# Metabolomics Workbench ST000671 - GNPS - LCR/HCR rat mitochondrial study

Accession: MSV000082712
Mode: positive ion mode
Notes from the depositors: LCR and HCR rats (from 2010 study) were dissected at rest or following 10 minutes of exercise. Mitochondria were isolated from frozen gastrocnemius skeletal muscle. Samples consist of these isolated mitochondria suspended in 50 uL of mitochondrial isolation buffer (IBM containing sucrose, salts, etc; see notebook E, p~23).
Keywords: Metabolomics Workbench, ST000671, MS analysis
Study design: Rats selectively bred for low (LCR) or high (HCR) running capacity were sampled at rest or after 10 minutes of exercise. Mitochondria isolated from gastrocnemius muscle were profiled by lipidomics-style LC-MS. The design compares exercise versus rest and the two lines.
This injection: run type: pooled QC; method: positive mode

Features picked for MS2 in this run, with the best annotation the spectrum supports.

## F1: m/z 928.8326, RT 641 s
[289.2532,1.8] (C20H33O+), [341.3066,1.1] (C21H41O3+), [577.5206,2.7] (C37H69O4+), [599.5070,6.4] (C39H67O4+), [601.5197,6.0] (C39H69O4+), [603.5363,7.0] (C39H71O4+), [605.5505,16.2] (C39H73O4+), [627.5355,17.1] (C41H71O4+), [629.5519,26.2] (C41H73O4+), [631.5649,14.9] (C41H75O4+), [633.5845,2.0] (C41H77O4+), [655.5649,3.2] (C43H75O4+), [911.8046,13.0] (C59H107O6+ loss of NH3), [928.8344,100.0] (C59H110NO6+ precursor)
Identity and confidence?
Lipid: TG 56:4 (C59H106O6, [M+NH4]+).

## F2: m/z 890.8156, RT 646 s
[549.4926,2.0] (C35H65O4+), [577.5203,16.4] (C37H69O4+), [589.5212,8.1] (C38H69O4+), [591.5347,38.6] (C38H71O4+), [593.5485,5.8], [603.5324,17.4], [605.5480,8.7], [617.5531,19.0] (C40H73O4+), [873.8049,1.9], [890.8186,100.0] (C56H108NO6+ precursor)
Which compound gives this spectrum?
[M+NH4]+ of TG 53:2, C56H104O6 (rule-based lipid annotation).

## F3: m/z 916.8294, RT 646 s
[264.2692,1.7] (C18H34N+), [575.5116,1.8], [591.5251,1.7], [593.5491,1.6] (C38H73O4+), [601.5204,6.6] (C39H69O4+), [603.5386,18.3] (C39H71O4+), [605.5464,1.9], [612.8713,1.3], [615.5306,4.8], [615.5524,1.7], [617.5508,26.6] (C40H73O4+), [619.5651,11.0] (C40H75O4+), [629.5505,3.3] (C41H73O4+), [643.5623,3.3], [645.5864,2.3] (C42H77O4+), [898.8917,8.7], [898.9178,1.5], [916.8325,100.0] (C58H110NO6+ precursor)
Which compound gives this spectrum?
Level 3: TG 55:3 | C58H106O6 | [M+NH4]+.

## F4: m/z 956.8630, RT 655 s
[599.5054,16.5] (C39H67O4+), [601.5197,1.7] (C39H69O4+), [605.5570,1.6], [633.5819,1.2] (C41H77O4+), [655.5596,2.5], [657.5811,4.8] (C43H77O4+), [659.5973,27.1] (C43H79O4+), [661.6125,3.1] (C43H81O4+), [871.7704,1.3], [921.8442,1.2], [939.8416,11.2] (C61H111O6+ loss of NH3), [956.8634,100.0] (C61H114NO6+ precursor)
What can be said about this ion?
Level 3: TG 58:4 | C61H110O6 | [M+NH4]+.

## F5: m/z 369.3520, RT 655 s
[81.0715,3.5], [95.0868,3.9] (C7H11+), [109.1022,3.6] (C8H13+), [133.1014,3.4] (C10H13+), [135.1174,7.1] (C10H15+), [147.1173,11.8] (C11H15+), [149.1329,4.9] (C11H17+), [161.1332,12.8] (C12H17+), [175.1488,5.5] (C13H19+), [189.1637,3.5] (C14H21+), [203.1796,3.7] (C15H23+), [215.1798,4.2] (C16H23+), [233.2275,3.4] (C17H29+), [243.2116,4.8] (C18H27+), [257.2275,3.7] (C19H29+), [259.2428,4.5] (C19H31+), [287.2730,4.0] (C21H35+ loss of C6H10), [369.3532,100.0] (C27H45+ precursor)
Identity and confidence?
Composition C27H45+; not identified further.

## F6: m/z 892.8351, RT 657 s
[323.0950,1.4], [551.5029,2.0] (C35H67O4+), [563.5142,1.0], [575.3830,0.9], [577.5080,3.2] (C36H67NO4+•), [579.5349,7.6] (C37H71O4+), [591.5342,22.7] (C38H71O4+), [593.5343,3.2], [593.5568,12.0], [605.5254,1.1], [605.5531,9.8] (C39H73O4+), [607.5486,2.5], [619.5671,10.6] (C40H75O4+), [619.5889,1.8], [815.6388,1.6], [827.6706,2.1], [857.6946,2.3], [892.8307,100.0] (C56H110NO6+ precursor)
Identity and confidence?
Level 3: TG 53:1 | C56H106O6 | [M+NH4]+.

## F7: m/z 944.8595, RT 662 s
[573.4858,2.6], [575.4997,3.7], [601.5284,2.9], [603.5318,10.5], [643.5839,1.1], [644.5701,2.1], [645.5846,12.7] (C42H77O4+), [647.5822,3.5], [647.6143,2.6], [649.6157,3.5] (C42H81O4+), [671.6005,8.0] (C44H79O4+), [673.6180,2.0] (C44H81O4+), [857.7172,1.5], [857.7684,1.1], [886.7660,1.5], [886.8021,4.0] (C57H106O6+•), [927.8326,2.6], [944.8575,100.0] (C60H114NO6+ precursor)
Identity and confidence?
The ion is best explained as C60H114NO6+.

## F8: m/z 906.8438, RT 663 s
[577.5168,9.1], [605.5504,71.1] (C39H73O4+), [607.5651,41.2] (C39H75O4+), [633.5764,12.1], [906.8467,100.0] (C57H112NO6+ precursor)
Annotation?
Lipid: TG 54:1 (C57H108O6, [M+NH4]+).

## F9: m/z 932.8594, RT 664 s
[575.5053,16.0] (C37H67O4+), [577.5162,1.7], [603.5338,19.7] (C39H71O4+), [605.5512,3.8] (C39H73O4+), [631.5654,11.3] (C41H75O4+), [633.5805,29.2] (C41H77O4+), [635.5948,21.1], [659.5967,16.8] (C43H79O4+), [661.6134,1.2] (C43H81O4+), [915.8386,1.7] (C59H111O6+ loss of NH3), [932.8638,100.0] (C59H114NO6+ precursor)
Which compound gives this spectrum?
Level 3: TG 56:2 | C59H110O6 | [M+NH4]+.

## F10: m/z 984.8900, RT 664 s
[575.4866,1.2], [599.5112,1.6], [601.5193,17.3] (C39H69O4+), [603.5427,1.8], [657.5767,1.0], [662.6190,0.8], [683.5981,1.0] (C45H79O4+), [685.6163,16.5] (C45H81O4+), [687.6311,18.7] (C45H83O4+), [689.6457,0.9] (C45H85O4+), [899.7975,6.7] (C57H105NO6+•), [949.8430,0.8], [967.8602,3.3], [967.8848,1.3], [967.9133,1.1], [981.7413,1.0], [984.8934,100.0] (C63H118NO6+ precursor)
What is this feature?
Composition C63H118NO6+; not identified further.

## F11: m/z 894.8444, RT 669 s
[579.5359,27.1] (C37H71O4+), [593.5504,2.7] (C38H73O4+), [607.5653,52.8] (C39H75O4+), [621.5729,2.5], [621.6002,2.2], [894.8482,100.0] (C56H112NO6+ precursor)
Which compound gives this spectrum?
[M+NH4]+ of TG 53:0, C56H108O6 (rule-based lipid annotation).

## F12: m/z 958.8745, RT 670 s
[261.2205,1.6], [397.3726,1.4], [573.4898,4.9] (C37H65O4+), [575.5035,3.3] (C37H67O4+), [577.5188,1.2] (C37H69O4+), [601.5186,9.1] (C39H69O4+), [603.5363,3.6] (C39H71O4+), [635.5941,1.4], [657.5765,2.0], [657.6096,1.4], [659.5997,16.4] (C43H79O4+), [661.6148,12.8] (C43H81O4+), [663.6236,7.5], [685.6057,9.8] (C44H79NO4+•), [923.8682,1.9] (C61H113NO4+•), [941.8068,1.2], [941.8577,2.4] (C61H113O6+ loss of NH3), [958.8834,100.0] (C61H116NO6+ precursor)
What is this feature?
Composition C61H116NO6+; not identified further.

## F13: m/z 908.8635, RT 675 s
[551.5043,10.2] (C35H67O4+), [579.5338,10.4] (C37H71O4+), [607.5657,73.1] (C39H75O4+), [635.5970,27.5] (C41H79O4+), [908.8634,100.0] (C57H114NO6+ precursor)
Which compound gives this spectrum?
Lipid: TG 54:0 (C57H110O6, [M+NH4]+).

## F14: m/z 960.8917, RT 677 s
[575.5045,9.1] (C37H67O4+), [603.5352,26.9] (C39H71O4+), [659.5958,8.1] (C43H79O4+), [661.6125,41.2] (C43H81O4+), [663.6285,14.9] (C43H83O4+), [687.6253,11.4], [960.8954,100.0] (C61H118NO6+ precursor)
Best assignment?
triacylglycerol; TG 58:2; C61H114O6; [M+NH4]+.

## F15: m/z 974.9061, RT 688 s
[263.2374,1.0] (C18H31O+), [575.5073,8.1] (C37H67O4+), [577.5206,4.5] (C37H69O4+), [589.5138,1.8], [603.5191,3.0], [603.5419,6.1], [673.6165,9.1] (C44H81O4+), [675.6288,19.7] (C44H83O4+), [677.6494,20.3] (C44H85O4+), [689.6461,1.6] (C45H85O4+), [701.6453,19.0] (C46H85O4+), [715.6659,1.6] (C47H87O4+), [957.8740,1.2], [974.9143,100.0] (C62H120NO6+ precursor)
Which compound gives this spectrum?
Composition C62H120NO6+; not identified further. Likely class: Glycerolipids.

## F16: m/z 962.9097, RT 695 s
[549.4925,2.0] (C35H65O4+), [577.5171,16.2], [605.5422,6.0] (C38H71NO4+•), [605.5891,1.0] (C40H77O3+), [661.6122,7.9] (C43H81O4+), [663.6279,22.7] (C43H83O4+), [689.6439,24.4] (C45H85O4+), [691.6520,1.8], [717.6823,2.3] (C47H89O4+), [880.7502,2.3], [927.7725,1.2], [962.9086,100.0] (C61H120NO6+ precursor)
Identity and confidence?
Composition C61H120NO6+; not identified further.

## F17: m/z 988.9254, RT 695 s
[575.5056,5.9] (C37H67O4+), [603.5356,21.2] (C39H71O4+), [631.5635,1.2], [659.5909,1.2], [687.6244,8.7], [689.6422,25.6], [691.6611,12.6] (C45H87O4+), [715.6628,6.2] (C47H87O4+), [988.9263,100.0] (C63H122NO6+ precursor)
What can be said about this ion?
[M+NH4]+ of TG 60:2, C63H118O6 (rule-based lipid annotation).

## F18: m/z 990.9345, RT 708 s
[577.5181,6.6] (C37H69O4+), [605.5497,20.0] (C39H73O4+), [633.5812,5.6] (C41H77O4+), [661.6147,5.7] (C43H81O4+), [689.6431,21.9] (C45H85O4+), [691.6590,26.2] (C45H87O4+), [717.6750,7.1] (C47H89O4+), [990.9406,100.0] (C63H124NO6+ precursor)
Best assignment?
Ion formula probably C63H124NO6+.

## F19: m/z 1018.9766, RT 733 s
[577.5217,4.1] (C37H69O4+), [605.5518,9.2] (C39H73O4+), [633.5792,3.5], [661.6149,12.0] (C43H81O4+), [689.6396,5.5], [717.6770,11.6] (C47H89O4+), [719.6921,20.2] (C47H91O4+), [745.7071,8.7] (C49H93O4+), [1018.9711,100.0] (C65H128NO6+ precursor)
Annotation?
Lipid: TG 62:1 (C65H124O6, [M+NH4]+).

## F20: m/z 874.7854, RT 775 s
[575.5032,22.9] (C37H67O4+), [577.5193,22.0] (C37H69O4+), [601.5189,26.4] (C39H69O4+), [787.6019,1.5], [874.7844,100.0] (C55H104NO6+ precursor)
What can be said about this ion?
Likely formula C55H100O6 ([M+NH4]+, ion C55H104NO6+).

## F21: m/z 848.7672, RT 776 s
[549.5027,2.5], [551.5076,29.6] (C35H67O4+), [575.4913,19.9] (C36H65NO4+•), [577.5189,10.3] (C37H69O4+), [783.4489,6.0], [848.7726,100.0] (C53H102NO6+ precursor)
What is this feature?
Composition C53H102NO6+; not identified further.
